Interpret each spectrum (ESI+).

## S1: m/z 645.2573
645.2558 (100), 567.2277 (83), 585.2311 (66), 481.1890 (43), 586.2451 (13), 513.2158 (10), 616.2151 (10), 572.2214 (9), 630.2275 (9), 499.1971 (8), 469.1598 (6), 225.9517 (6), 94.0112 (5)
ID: Unknown. Retention time: 4.7 min.

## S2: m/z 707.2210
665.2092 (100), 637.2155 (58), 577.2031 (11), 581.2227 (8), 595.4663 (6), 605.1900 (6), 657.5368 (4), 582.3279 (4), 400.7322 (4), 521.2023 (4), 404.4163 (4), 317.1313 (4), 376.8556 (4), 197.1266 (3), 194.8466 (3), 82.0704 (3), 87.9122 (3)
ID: Unassigned. Retention time: 4.7 min.

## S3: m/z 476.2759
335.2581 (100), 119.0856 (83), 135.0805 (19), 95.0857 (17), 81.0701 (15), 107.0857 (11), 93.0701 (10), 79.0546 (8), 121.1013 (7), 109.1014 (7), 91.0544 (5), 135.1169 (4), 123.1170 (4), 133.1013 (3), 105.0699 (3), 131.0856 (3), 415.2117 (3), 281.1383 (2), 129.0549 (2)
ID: Level 3: LPE 18:3 | C23H42NO7P | [M+H]+. Retention time: 4.8 min.
Annotated peaks: m/z 79.0546 C6H7+; m/z 81.0701 C6H9+; m/z 91.0544 C7H7+; m/z 93.0701 C7H9+; m/z 95.0857 C7H11+; m/z 107.0857 C8H11+; m/z 109.1014 C8H13+; m/z 119.0856 C9H11+; m/z 121.1013 C9H13+; m/z 135.0805 C9H11O+; m/z 135.1169 C10H15+; m/z 335.2581 C21H35O3+

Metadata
Sample origin: Cucumis melo (melon)
Acquired on: Q Exactive
Run details: material: leaves; time: 5 days; treatment: untreated control
Data set: bacterized leaves
